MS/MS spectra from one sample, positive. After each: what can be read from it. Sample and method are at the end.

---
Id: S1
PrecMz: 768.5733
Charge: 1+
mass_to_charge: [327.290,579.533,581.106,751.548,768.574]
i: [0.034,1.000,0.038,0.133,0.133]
label: [null,"C37H71O4+ (loss of C3H12NO6P)",null,"C40H80O10P+ (loss of NH3)","C40H83NO10P+ precursor"]
Annotation: PG 34:0, C40H79O10P, [M+NH4]+; phosphatidylglycerol (or its isomer BMP) by its class-specific fragments. RT 6.4 min.

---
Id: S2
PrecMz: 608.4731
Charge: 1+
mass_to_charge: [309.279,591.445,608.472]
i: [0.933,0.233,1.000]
label: ["C20H37O2+","C32H63O9+ (loss of NH3)","C32H66NO9+ precursor"]
Annotation: Ion C32H66NO9+, likely [M+NH4]+ of C32H62O9; structure open. Class: Fatty Acyls. RT 3.0 min.
Chance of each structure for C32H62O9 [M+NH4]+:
CCCCCCCCC=CCCCCCCCC(=O)OCCOCCOCCOCCOCCOCCOCCO (in silico) 16%
none of these 84%

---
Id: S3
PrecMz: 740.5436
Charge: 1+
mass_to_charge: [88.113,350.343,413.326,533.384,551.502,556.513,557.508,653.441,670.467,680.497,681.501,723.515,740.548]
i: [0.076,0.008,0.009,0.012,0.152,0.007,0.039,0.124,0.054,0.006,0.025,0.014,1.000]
label: ["C5H14N+","C23H44NO+","C24H45O5+",null,"C35H67O4+ (loss of C3H12NO6P)","C37H66NO2+ (loss of CH13O8P)","C34H70O3P+ (loss of C4H9NO7)","C33H66O10P+ (loss of C5H13N)","C33H69NO10P+ (loss of C5H10)",null,null,"C38H76O10P+ (loss of NH3)","C38H79NO10P+ precursor"]
Annotation: Formula only (level 4): ion C38H79NO10P+; adduct uncertain. RT 5.8 min.

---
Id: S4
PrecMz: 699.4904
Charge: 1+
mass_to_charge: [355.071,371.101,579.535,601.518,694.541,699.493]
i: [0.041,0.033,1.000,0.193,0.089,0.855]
label: [null,null,"C35H72NaO4+ (loss of C2HO4P)","C37H70NaO4+ (loss of H3PO4)",null,"C37H73NaO8P+ precursor"]
Annotation: Ion C37H73NaO8P+, likely [M+Na]+ of C37H73O8P; structure open. Class: Glycerophospholipids. RT 6.9 min.

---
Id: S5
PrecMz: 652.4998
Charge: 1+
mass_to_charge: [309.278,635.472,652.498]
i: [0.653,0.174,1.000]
label: ["C20H37O2+","C34H67O10+ (loss of NH3)","C34H70NO10+ precursor"]
Annotation: Ion C34H70NO10+, likely [M+NH4]+ of C34H66O10; structure open. RT 2.9 min.
Chance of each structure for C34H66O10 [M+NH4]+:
CCCCCCCCC=CCCCCCCCC(=O)OCCOCCOCCOCCOCCOCCOCCOCCO 46%
none of these 54%

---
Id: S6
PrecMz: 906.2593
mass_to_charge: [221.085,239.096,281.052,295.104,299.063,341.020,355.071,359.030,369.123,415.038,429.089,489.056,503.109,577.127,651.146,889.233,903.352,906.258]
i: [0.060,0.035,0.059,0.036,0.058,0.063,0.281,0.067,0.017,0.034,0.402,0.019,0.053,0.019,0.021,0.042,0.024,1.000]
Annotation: No confident match or formula. RT 9.4 min.

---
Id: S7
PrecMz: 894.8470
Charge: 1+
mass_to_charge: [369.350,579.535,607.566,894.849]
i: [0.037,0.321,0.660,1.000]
label: ["C27H45+","C37H71O4+","C39H75O4+","C56H112NO6+ precursor"]
Annotation: Ion C56H112NO6+, likely [M+NH4]+ of C56H108O6; structure open. Class: Glycerolipids. RT 11.2 min.

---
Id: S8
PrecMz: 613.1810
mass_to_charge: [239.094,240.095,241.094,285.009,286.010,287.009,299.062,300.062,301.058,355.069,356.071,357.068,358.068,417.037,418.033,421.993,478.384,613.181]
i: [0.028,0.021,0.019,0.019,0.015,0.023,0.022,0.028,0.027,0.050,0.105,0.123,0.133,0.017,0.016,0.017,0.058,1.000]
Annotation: No annotation. RT 7.6 min.

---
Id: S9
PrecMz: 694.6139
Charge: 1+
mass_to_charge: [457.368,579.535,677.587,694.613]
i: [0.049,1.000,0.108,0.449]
label: ["C30H49O3+","C40H69NO+•","C46H77O3+ (loss of NH3)","C46H80NO3+ precursor"]
Annotation: Precursor ion composition C46H80NO3+; no structure assigned. RT 10.2 min.

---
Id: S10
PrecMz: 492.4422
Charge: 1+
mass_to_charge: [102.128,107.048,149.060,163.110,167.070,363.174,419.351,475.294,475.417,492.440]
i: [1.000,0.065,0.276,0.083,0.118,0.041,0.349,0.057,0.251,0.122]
label: [null,"C7H7O+","C9H9O2+",null,"C9H11O3+",null,"C27H47O3+ (loss of C4H11N)",null,"C31H55O3+ (loss of NH3)","C31H58NO3+ precursor"]
Annotation: Tentative composition C31H58NO3+. RT 8.2 min.

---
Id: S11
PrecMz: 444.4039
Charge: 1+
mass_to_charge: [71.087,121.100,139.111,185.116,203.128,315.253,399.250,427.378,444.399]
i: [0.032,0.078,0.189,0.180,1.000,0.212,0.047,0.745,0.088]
label: [null,"C9H13+","C9H15O+",null,"C10H19O4+","C18H35O4+ (loss of C8H19N)",null,"C26H51O4+ (loss of NH3)",null]
Annotation: Ion C26H54NO4+, likely [M+NH4]+ of C26H50O4; structure open. Class: Fatty Acyls. RT 5.6 min.
Chance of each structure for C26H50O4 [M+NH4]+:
Dioctyl sebacate, CCCCCCCCOC(=O)CCCCCCCCC(=O)OCCCCCCCC 30%
bis(6-methylheptyl) decanedioate, CC(C)CCCCCOC(=O)CCCCCCCCC(=O)OCCCCCC(C)C 8%
bis (2ethylhexyl) sebacate, CCCCC(CC)COC(=O)CCCCCCCCC(=O)OCC(CC)CCCC 7%
bis(2-propylpentyl) decanedioate, CCCC(CCC)COC(=O)CCCCCCCCC(=O)OCC(CCC)CCC 3%
none of these 52%

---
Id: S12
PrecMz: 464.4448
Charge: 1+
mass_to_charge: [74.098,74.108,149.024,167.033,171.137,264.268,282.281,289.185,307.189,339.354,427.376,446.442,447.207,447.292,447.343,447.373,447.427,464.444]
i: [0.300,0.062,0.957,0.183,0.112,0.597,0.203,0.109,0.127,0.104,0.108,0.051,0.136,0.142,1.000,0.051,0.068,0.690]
label: [null,null,null,null,null,"C18H34N+",null,null,null,null,null,null,null,null,null,null,null,"C30H58NO2+ precursor"]
Annotation: Precursor ion composition C30H58NO2+; no structure assigned. RT 5.6 min.

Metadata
Material: lipid standards
Run type: standard
Title: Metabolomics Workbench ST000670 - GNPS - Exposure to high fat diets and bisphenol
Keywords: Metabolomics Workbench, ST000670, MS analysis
